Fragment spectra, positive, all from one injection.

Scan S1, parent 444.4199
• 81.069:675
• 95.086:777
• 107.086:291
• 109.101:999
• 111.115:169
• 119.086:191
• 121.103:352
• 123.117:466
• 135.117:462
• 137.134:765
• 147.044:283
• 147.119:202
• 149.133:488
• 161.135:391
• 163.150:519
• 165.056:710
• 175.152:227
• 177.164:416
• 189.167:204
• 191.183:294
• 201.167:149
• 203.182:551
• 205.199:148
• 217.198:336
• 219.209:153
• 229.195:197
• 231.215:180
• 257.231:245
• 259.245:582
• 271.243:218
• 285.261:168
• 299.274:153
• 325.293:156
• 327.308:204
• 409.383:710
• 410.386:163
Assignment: Composition C30H54NO+; not identified further. Confidence 1.00. Retention 1005 s.
Peak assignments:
  81.069: C6H9+
  95.086: C7H11+
  107.086: C8H11+
  109.101: C8H13+
  111.115: C8H15+
  119.086: C9H11+
  123.117: C9H15+
  135.117: C10H15+
  137.134: C10H17+
  149.133: C11H17+
  177.164: C13H21+
  219.209: C16H27+
  229.195: C17H25+
  271.243: C20H31+
  299.274: C22H35+
  409.383: C30H49+ (H2O + NH3 lost)

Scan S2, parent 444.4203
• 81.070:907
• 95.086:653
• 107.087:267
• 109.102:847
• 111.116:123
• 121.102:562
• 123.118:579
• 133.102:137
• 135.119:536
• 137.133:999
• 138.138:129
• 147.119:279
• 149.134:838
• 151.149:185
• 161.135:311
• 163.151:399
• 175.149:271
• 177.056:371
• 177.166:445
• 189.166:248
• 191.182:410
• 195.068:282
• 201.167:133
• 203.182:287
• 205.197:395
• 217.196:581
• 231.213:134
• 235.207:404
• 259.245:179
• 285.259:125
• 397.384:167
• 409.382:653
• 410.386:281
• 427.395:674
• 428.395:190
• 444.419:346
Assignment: Composition C30H54NO+; not identified further. Confidence 1.00. Retention 1016 s.
Possible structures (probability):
  0.26 2,3-Oxidosqualene, CC(C)=CCCC(C)=CCCC(C)=CCCC=C(C)CCC=C(C)CCC1OC1(C)C as [M+NH4]+
  0.04 CC(C)=CCCC(C)(O)C1CCC2(C)C1CCC1C3(C)CCC(N)C(C)(C)C3CCC12C as [M+H]+
  0.70 not listed
Peak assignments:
  81.070: C6H9+
  95.086: C7H11+
  107.087: C8H11+
  109.102: C8H13+
  111.116: C8H15+
  121.102: C9H13+
  123.118: C9H15+
  133.102: C10H13+
  137.133: C10H17+
  149.134: C11H17+
  151.149: C11H19+
  175.149: C13H19+
  205.197: C15H25+
  217.196: C16H25+
  235.207: C16H27O+
  285.259: C21H33+
  397.384: C29H49+ (CH5NO lost)
  409.382: C30H49+ (H2O + NH3 lost)
  427.395: C30H51O+ (NH3 lost)
  444.419: C30H54NO+ (precursor)

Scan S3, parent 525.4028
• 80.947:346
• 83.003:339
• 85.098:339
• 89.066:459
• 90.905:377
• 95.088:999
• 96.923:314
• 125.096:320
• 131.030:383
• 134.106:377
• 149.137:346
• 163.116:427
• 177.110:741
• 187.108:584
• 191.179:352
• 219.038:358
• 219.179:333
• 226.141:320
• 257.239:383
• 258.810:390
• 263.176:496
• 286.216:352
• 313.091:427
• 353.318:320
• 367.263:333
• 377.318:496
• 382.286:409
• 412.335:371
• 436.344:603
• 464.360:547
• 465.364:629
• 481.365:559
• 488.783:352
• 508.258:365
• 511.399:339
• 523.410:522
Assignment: Unknown. Retention 1009 s.

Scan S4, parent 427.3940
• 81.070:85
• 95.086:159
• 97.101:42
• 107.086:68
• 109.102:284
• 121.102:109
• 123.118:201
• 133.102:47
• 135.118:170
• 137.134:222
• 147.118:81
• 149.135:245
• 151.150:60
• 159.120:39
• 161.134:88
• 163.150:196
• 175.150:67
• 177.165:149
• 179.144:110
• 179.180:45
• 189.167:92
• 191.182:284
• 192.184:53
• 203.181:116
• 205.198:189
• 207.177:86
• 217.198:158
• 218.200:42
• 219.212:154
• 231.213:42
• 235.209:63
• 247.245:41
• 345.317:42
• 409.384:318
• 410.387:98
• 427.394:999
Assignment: Ion C30H51O+, likely [M+H]+ of C30H50O; structure open. Confidence 0.95. Retention 1021 s.
Peak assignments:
  81.070: C6H9+
  95.086: C7H11+
  97.101: C7H13+
  107.086: C8H11+
  109.102: C8H13+
  121.102: C9H13+
  123.118: C9H15+
  133.102: C10H13+
  135.118: C10H15+
  137.134: C10H17+
  147.118: C11H15+
  177.165: C13H21+
  179.144: C12H19O+
  179.180: C13H23+
  203.181: C15H23+
  219.212: C16H27+
  231.213: C17H27+
  345.317: C24H41O+ (C6H10 lost)
  409.384: C30H49+ (H2O lost)
  427.394: C30H51O+ (precursor)

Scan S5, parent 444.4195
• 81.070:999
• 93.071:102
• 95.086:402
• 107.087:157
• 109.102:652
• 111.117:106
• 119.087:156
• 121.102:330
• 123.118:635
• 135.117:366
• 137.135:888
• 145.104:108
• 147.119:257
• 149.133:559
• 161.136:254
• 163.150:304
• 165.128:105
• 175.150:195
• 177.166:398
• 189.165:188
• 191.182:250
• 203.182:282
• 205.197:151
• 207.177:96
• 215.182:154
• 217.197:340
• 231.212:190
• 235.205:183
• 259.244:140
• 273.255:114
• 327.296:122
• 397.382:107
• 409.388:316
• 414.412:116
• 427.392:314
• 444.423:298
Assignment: Composition C30H54NO+; not identified further. Confidence 1.00. Retention 1013 s.
Possible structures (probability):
  0.26 2,3-Oxidosqualene, CC(C)=CCCC(C)=CCCC(C)=CCCC=C(C)CCC=C(C)CCC1OC1(C)C as [M+NH4]+
  0.04 CC(C)=CCCC(C)(O)C1CCC2(C)C1CCC1C3(C)CCC(N)C(C)(C)C3CCC12C as [M+H]+
  0.70 not listed
Peak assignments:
  81.070: C6H9+
  93.071: C7H9+
  95.086: C7H11+
  107.087: C8H11+
  109.102: C8H13+
  111.117: C8H15+
  119.087: C9H11+
  121.102: C9H13+
  123.118: C9H15+
  135.117: C10H15+
  149.133: C11H17+
  165.128: C11H17O+
  189.165: C14H21+
  205.197: C15H25+
  217.197: C16H25+
  231.212: C17H27+
  235.205: C16H27O+
  259.244: C19H31+
  273.255: C20H33+
  397.382: C29H49+ (CH5NO lost)
  414.412: C29H52N+ (CH2O lost)
  427.392: C30H51O+ (NH3 lost)
  444.423: C30H54NO+ (precursor)

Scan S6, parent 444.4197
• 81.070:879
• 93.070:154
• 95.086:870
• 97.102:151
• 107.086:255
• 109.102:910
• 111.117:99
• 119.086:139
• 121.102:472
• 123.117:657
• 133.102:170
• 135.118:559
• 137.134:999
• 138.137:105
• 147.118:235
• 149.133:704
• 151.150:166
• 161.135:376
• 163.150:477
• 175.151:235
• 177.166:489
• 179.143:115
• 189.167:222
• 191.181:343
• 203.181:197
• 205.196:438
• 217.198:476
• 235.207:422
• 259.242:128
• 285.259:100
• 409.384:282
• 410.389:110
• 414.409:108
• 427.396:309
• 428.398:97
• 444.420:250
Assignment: Ion C30H54NO+, likely [M+NH4]+ of C30H50O; structure open. Confidence 0.92. Retention 1015 s.
Possible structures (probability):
  0.18 2,3-Oxidosqualene, CC(C)=CCCC(C)=CCCC(C)=CCCC=C(C)CCC=C(C)CCC1OC1(C)C as [M+NH4]+
  0.04 C=CC(C)(O)CCC=C(C)CCC=C(C)CCC=C(C)CCC=C(C)CCC=C(C)C as [M+NH4]+
  0.03 12-hydroxysqualene, CC(C)=CCCC(C)=CCCC(C)=CCC(O)C=C(C)CCC=C(C)CCC=C(C)C as [M+NH4]+
  0.03 CC(C)=CCCC(C)(O)C1CCC2(C)C1CCC1C3(C)CCC(N)C(C)(C)C3CCC12C as [M+H]+
  0.72 not listed
Peak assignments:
  81.070: C6H9+
  93.070: C7H9+
  95.086: C7H11+
  97.102: C7H13+
  107.086: C8H11+
  109.102: C8H13+
  111.117: C8H15+
  119.086: C9H11+
  121.102: C9H13+
  123.117: C9H15+
  133.102: C10H13+
  135.118: C10H15+
  137.134: C10H17+
  149.133: C11H17+
  179.143: C12H19O+
  191.181: C14H23+
  203.181: C15H23+
  205.196: C15H25+
  235.207: C16H27O+
  259.242: C19H31+
  285.259: C21H33+
  409.384: C30H49+ (H2O + NH3 lost)
  414.409: C29H52N+ (CH2O lost)
  427.396: C30H51O+ (NH3 lost)
  444.420: C30H54NO+ (precursor)

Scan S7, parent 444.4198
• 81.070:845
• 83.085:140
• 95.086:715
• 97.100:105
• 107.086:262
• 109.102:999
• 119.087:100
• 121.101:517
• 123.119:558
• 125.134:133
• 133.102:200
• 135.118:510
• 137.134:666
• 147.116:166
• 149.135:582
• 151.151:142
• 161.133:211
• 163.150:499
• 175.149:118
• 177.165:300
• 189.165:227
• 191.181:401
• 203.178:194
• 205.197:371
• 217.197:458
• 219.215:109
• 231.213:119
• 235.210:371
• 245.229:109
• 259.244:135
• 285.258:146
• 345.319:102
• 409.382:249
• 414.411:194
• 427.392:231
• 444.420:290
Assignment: Composition C30H54NO+; not identified further. Class: Prenol lipids. Confidence 1.00. Retention 1013 s.
Possible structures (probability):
  0.26 2,3-Oxidosqualene, CC(C)=CCCC(C)=CCCC(C)=CCCC=C(C)CCC=C(C)CCC1OC1(C)C as [M+NH4]+
  0.04 CC(C)=CCCC(C)(O)C1CCC2(C)C1CCC1C3(C)CCC(N)C(C)(C)C3CCC12C as [M+H]+
  0.70 not listed
Peak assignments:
  81.070: C6H9+
  83.085: C6H11+
  95.086: C7H11+
  97.100: C7H13+
  107.086: C8H11+
  109.102: C8H13+
  121.101: C9H13+
  133.102: C10H13+
  135.118: C10H15+
  147.116: C11H15+
  161.133: C12H17+
  175.149: C13H19+
  177.165: C13H21+
  189.165: C14H21+
  191.181: C14H23+
  203.178: C15H23+
  205.197: C15H25+
  231.213: C17H27+
  259.244: C19H31+
  285.258: C21H33+
  409.382: C30H49+ (H2O + NH3 lost)
  414.411: C29H52N+ (CH2O lost)
  427.392: C30H51O+ (NH3 lost)
  444.420: C30H54NO+ (precursor)

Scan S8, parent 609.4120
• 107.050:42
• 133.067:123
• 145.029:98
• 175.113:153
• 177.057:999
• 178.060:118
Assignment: No confident match or formula. Retention 1024 s.

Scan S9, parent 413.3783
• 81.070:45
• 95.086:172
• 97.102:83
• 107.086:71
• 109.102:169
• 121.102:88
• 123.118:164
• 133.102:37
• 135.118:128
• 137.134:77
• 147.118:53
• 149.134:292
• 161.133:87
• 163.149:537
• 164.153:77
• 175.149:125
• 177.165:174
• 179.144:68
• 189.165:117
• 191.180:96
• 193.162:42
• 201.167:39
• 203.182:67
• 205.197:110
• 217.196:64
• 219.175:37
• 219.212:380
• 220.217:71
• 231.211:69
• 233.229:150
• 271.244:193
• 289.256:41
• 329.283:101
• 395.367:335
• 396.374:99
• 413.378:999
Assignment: Ion C29H49O+, likely [M+H]+ of C29H48O; structure open. Confidence 0.74. Retention 1027 s.
Peak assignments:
  81.070: C6H9+
  95.086: C7H11+
  97.102: C7H13+
  107.086: C8H11+
  109.102: C8H13+
  121.102: C9H13+
  123.118: C9H15+
  133.102: C10H13+
  135.118: C10H15+
  137.134: C10H17+
  147.118: C11H15+
  149.134: C11H17+
  161.133: C12H17+
  163.149: C12H19+
  175.149: C13H19+
  177.165: C13H21+
  179.144: C12H19O+
  189.165: C14H21+
  191.180: C14H23+
  217.196: C16H25+
  219.175: C15H23O+
  219.212: C16H27+
  231.211: C17H27+
  271.244: C20H31+
  329.283: C23H37O+ (C6H12 lost)
  395.367: C29H47+ (H2O lost)
  413.378: C29H49O+ (precursor)

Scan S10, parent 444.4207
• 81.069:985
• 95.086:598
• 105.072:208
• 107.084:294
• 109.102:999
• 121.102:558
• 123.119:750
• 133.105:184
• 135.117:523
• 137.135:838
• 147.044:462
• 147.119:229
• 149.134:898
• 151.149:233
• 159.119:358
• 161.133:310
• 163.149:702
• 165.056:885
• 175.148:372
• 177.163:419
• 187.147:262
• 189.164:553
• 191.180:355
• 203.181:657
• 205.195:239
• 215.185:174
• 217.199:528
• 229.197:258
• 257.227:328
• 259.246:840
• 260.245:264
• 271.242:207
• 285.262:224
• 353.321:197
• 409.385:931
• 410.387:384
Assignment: Ion C30H54NO+, likely [M+NH4]+ of C30H50O; structure open. Confidence 0.94. Retention 1006 s.
Possible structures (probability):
  0.18 2,3-Oxidosqualene, CC(C)=CCCC(C)=CCCC(C)=CCCC=C(C)CCC=C(C)CCC1OC1(C)C as [M+NH4]+
  0.04 C=CC(C)(O)CCC=C(C)CCC=C(C)CCC=C(C)CCC=C(C)CCC=C(C)C as [M+NH4]+
  0.03 12-hydroxysqualene, CC(C)=CCCC(C)=CCCC(C)=CCC(O)C=C(C)CCC=C(C)CCC=C(C)C as [M+NH4]+
  0.03 CC(C)=CCCC(C)(O)C1CCC2(C)C1CCC1C3(C)CCC(N)C(C)(C)C3CCC12C as [M+H]+
  0.72 not listed
Peak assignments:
  81.069: C6H9+
  95.086: C7H11+
  107.084: C8H11+
  109.102: C8H13+
  121.102: C9H13+
  135.117: C10H15+
  149.134: C11H17+
  151.149: C11H19+
  161.133: C12H17+
  163.149: C12H19+
  175.148: C13H19+
  177.163: C13H21+
  187.147: C14H19+
  189.164: C14H21+
  191.180: C14H23+
  203.181: C15H23+
  205.195: C15H25+
  229.197: C17H25+
  257.227: C19H29+
  271.242: C20H31+
  409.385: C30H49+ (H2O + NH3 lost)

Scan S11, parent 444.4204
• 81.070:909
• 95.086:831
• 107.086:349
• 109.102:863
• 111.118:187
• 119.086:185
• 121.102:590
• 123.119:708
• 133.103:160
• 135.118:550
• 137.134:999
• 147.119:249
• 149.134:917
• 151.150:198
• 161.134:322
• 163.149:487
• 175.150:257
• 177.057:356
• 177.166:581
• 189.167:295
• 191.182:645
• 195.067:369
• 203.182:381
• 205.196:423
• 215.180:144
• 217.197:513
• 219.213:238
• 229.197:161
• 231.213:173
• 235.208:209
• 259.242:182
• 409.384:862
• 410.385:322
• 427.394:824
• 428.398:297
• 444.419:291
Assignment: Composition C30H54NO+; not identified further. Class: Prenol lipids. Confidence 1.00. Retention 1018 s.
Possible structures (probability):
  0.26 2,3-Oxidosqualene, CC(C)=CCCC(C)=CCCC(C)=CCCC=C(C)CCC=C(C)CCC1OC1(C)C as [M+NH4]+
  0.04 CC(C)=CCCC(C)(O)C1CCC2(C)C1CCC1C3(C)CCC(N)C(C)(C)C3CCC12C as [M+H]+
  0.70 not listed
Peak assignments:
  81.070: C6H9+
  95.086: C7H11+
  107.086: C8H11+
  109.102: C8H13+
  111.118: C8H15+
  119.086: C9H11+
  121.102: C9H13+
  133.103: C10H13+
  135.118: C10H15+
  137.134: C10H17+
  161.134: C12H17+
  163.149: C12H19+
  175.150: C13H19+
  205.196: C15H25+
  215.180: C16H23+
  229.197: C17H25+
  259.242: C19H31+
  409.384: C30H49+ (H2O + NH3 lost)
  427.394: C30H51O+ (NH3 lost)
  444.419: C30H54NO+ (precursor)

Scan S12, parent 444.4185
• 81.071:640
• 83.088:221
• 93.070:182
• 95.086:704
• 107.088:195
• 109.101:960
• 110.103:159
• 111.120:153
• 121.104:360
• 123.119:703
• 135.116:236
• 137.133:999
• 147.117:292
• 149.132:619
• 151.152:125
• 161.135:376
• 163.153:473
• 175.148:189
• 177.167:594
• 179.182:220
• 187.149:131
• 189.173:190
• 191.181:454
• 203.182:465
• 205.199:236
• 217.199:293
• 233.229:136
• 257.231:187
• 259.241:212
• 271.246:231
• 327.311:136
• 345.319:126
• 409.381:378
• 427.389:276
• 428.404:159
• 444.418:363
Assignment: Composition C30H54NO+; not identified further. Confidence 1.00. Retention 1011 s.
Peak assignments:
  81.071: C6H9+
  93.070: C7H9+
  95.086: C7H11+
  109.101: C8H13+
  135.116: C10H15+
  137.133: C10H17+
  147.117: C11H15+
  149.132: C11H17+
  175.148: C13H19+
  187.149: C14H19+
  191.181: C14H23+
  233.229: C17H29+
  259.241: C19H31+
  409.381: C30H49+ (H2O + NH3 lost)
  427.389: C30H51O+ (NH3 lost)
  444.418: C30H54NO+ (precursor)

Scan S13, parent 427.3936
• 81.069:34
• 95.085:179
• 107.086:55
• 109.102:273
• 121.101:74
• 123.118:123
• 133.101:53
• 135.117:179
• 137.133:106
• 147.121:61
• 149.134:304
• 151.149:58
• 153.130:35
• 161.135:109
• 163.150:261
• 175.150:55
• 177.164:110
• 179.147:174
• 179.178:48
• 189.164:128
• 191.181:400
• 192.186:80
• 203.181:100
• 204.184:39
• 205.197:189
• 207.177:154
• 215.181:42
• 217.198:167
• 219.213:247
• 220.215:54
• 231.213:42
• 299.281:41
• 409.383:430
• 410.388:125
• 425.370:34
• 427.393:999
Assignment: Ion C30H51O+, likely [M+H]+ of C30H50O; structure open. Confidence 0.95. Retention 1018 s.
Peak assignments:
  81.069: C6H9+
  95.085: C7H11+
  107.086: C8H11+
  109.102: C8H13+
  121.101: C9H13+
  123.118: C9H15+
  133.101: C10H13+
  135.117: C10H15+
  137.133: C10H17+
  151.149: C11H19+
  177.164: C13H21+
  179.178: C13H23+
  189.164: C14H21+
  191.181: C14H23+
  203.181: C15H23+
  215.181: C16H23+
  409.383: C30H49+ (H2O lost)
  427.393: C30H51O+ (precursor)

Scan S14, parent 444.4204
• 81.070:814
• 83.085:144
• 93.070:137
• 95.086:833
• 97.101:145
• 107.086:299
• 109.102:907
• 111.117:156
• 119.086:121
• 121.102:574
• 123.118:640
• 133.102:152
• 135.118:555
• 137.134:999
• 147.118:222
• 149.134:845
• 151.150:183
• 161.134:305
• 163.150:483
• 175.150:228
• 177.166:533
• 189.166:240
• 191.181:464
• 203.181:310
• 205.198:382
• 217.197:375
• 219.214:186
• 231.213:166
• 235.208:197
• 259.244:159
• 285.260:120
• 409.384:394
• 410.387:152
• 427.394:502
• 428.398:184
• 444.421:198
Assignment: Ion C30H54NO+, likely [M+NH4]+ of C30H50O; structure open. Confidence 0.93. Retention 1019 s.
Possible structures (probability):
  0.18 2,3-Oxidosqualene, CC(C)=CCCC(C)=CCCC(C)=CCCC=C(C)CCC=C(C)CCC1OC1(C)C as [M+NH4]+
  0.04 C=CC(C)(O)CCC=C(C)CCC=C(C)CCC=C(C)CCC=C(C)CCC=C(C)C as [M+NH4]+
  0.03 12-hydroxysqualene, CC(C)=CCCC(C)=CCCC(C)=CCC(O)C=C(C)CCC=C(C)CCC=C(C)C as [M+NH4]+
  0.03 CC(C)=CCCC(C)(O)C1CCC2(C)C1CCC1C3(C)CCC(N)C(C)(C)C3CCC12C as [M+H]+
  0.72 not listed
Peak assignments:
  81.070: C6H9+
  83.085: C6H11+
  93.070: C7H9+
  95.086: C7H11+
  97.101: C7H13+
  107.086: C8H11+
  109.102: C8H13+
  111.117: C8H15+
  119.086: C9H11+
  121.102: C9H13+
  123.118: C9H15+
  133.102: C10H13+
  135.118: C10H15+
  137.134: C10H17+
  147.118: C11H15+
  151.150: C11H19+
  175.150: C13H19+
  203.181: C15H23+
  235.208: C16H27O+
  259.244: C19H31+
  285.260: C21H33+
  409.384: C30H49+ (H2O + NH3 lost)
  427.394: C30H51O+ (NH3 lost)
  444.421: C30H54NO+ (precursor)

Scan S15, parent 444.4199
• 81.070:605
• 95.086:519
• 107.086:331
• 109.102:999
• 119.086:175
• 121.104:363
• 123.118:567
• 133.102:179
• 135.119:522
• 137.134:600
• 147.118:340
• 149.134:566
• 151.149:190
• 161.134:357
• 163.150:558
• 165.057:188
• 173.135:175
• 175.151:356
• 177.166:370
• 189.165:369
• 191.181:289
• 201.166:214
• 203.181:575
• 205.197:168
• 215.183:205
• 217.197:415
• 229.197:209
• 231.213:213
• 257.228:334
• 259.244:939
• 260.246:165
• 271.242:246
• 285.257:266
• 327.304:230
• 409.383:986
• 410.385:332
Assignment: Ion C30H54NO+, likely [M+NH4]+ of C30H50O; structure open. Confidence 0.95. Retention 1004 s.
Possible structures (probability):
  0.18 2,3-Oxidosqualene, CC(C)=CCCC(C)=CCCC(C)=CCCC=C(C)CCC=C(C)CCC1OC1(C)C as [M+NH4]+
  0.04 C=CC(C)(O)CCC=C(C)CCC=C(C)CCC=C(C)CCC=C(C)CCC=C(C)C as [M+NH4]+
  0.03 12-hydroxysqualene, CC(C)=CCCC(C)=CCCC(C)=CCC(O)C=C(C)CCC=C(C)CCC=C(C)C as [M+NH4]+
  0.03 CC(C)=CCCC(C)(O)C1CCC2(C)C1CCC1C3(C)CCC(N)C(C)(C)C3CCC12C as [M+H]+
  0.72 not listed
Peak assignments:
  81.070: C6H9+
  95.086: C7H11+
  107.086: C8H11+
  109.102: C8H13+
  119.086: C9H11+
  123.118: C9H15+
  133.102: C10H13+
  137.134: C10H17+
  147.118: C11H15+
  149.134: C11H17+
  151.149: C11H19+
  161.134: C12H17+
  189.165: C14H21+
  191.181: C14H23+
  203.181: C15H23+
  205.197: C15H25+
  217.197: C16H25+
  229.197: C17H25+
  231.213: C17H27+
  257.228: C19H29+
  259.244: C19H31+
  271.242: C20H31+
  285.257: C21H33+
  327.304: C24H39+
  409.383: C30H49+ (H2O + NH3 lost)

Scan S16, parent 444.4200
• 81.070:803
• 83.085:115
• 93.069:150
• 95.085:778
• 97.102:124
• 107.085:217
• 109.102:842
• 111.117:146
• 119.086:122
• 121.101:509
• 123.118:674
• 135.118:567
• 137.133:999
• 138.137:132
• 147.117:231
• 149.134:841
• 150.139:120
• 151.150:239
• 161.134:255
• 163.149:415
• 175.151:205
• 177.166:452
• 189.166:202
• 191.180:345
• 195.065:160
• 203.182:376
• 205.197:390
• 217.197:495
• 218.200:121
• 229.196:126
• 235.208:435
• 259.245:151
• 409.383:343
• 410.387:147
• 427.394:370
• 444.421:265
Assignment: Composition C30H54NO+; not identified further. Confidence 1.00. Retention 1016 s.
Peak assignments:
  81.070: C6H9+
  83.085: C6H11+
  93.069: C7H9+
  95.085: C7H11+
  97.102: C7H13+
  107.085: C8H11+
  109.102: C8H13+
  111.117: C8H15+
  119.086: C9H11+
  121.101: C9H13+
  123.118: C9H15+
  135.118: C10H15+
  137.133: C10H17+
  147.117: C11H15+
  149.134: C11H17+
  163.149: C12H19+
  191.180: C14H23+
  205.197: C15H25+
  217.197: C16H25+
  229.196: C17H25+
  409.383: C30H49+ (H2O + NH3 lost)
  427.394: C30H51O+ (NH3 lost)
  444.421: C30H54NO+ (precursor)

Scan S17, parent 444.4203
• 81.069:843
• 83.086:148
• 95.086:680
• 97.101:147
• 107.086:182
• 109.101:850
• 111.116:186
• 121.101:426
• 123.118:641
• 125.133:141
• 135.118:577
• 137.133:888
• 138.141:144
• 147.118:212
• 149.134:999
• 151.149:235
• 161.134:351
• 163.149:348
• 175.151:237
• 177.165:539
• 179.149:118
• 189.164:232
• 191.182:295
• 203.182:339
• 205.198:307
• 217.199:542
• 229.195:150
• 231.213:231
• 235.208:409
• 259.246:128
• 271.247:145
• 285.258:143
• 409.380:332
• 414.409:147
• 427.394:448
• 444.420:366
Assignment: Composition C30H54NO+; not identified further. Confidence 1.00. Retention 1014 s.
Possible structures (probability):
  0.26 2,3-Oxidosqualene, CC(C)=CCCC(C)=CCCC(C)=CCCC=C(C)CCC=C(C)CCC1OC1(C)C as [M+NH4]+
  0.04 CC(C)=CCCC(C)(O)C1CCC2(C)C1CCC1C3(C)CCC(N)C(C)(C)C3CCC12C as [M+H]+
  0.70 not listed
Peak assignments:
  81.069: C6H9+
  83.086: C6H11+
  95.086: C7H11+
  97.101: C7H13+
  107.086: C8H11+
  109.101: C8H13+
  111.116: C8H15+
  121.101: C9H13+
  123.118: C9H15+
  125.133: C9H17+
  135.118: C10H15+
  137.133: C10H17+
  147.118: C11H15+
  149.134: C11H17+
  151.149: C11H19+
  161.134: C12H17+
  163.149: C12H19+
  177.165: C13H21+
  189.164: C14H21+
  229.195: C17H25+
  285.258: C21H33+
  409.380: C30H49+ (H2O + NH3 lost)
  414.409: C29H52N+ (CH2O lost)
  427.394: C30H51O+ (NH3 lost)
  444.420: C30H54NO+ (precursor)

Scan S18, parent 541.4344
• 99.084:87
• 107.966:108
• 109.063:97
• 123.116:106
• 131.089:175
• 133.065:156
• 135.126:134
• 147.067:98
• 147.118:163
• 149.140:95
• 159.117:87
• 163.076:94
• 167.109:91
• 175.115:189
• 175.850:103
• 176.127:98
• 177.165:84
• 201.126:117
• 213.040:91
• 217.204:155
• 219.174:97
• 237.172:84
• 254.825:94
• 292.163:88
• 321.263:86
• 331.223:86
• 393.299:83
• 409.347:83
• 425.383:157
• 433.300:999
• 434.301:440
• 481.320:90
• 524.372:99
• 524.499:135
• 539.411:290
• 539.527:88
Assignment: Unknown. Retention 1012 s.

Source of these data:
MS platform: Maxis II q-TOF
Study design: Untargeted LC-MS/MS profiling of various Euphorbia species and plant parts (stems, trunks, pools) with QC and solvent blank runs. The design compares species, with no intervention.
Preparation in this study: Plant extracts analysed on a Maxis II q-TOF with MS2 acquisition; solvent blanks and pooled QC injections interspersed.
Run type: pooled QC
Title: Various plant parts
Keywords: Euphorbia, LC-MS
MassIVE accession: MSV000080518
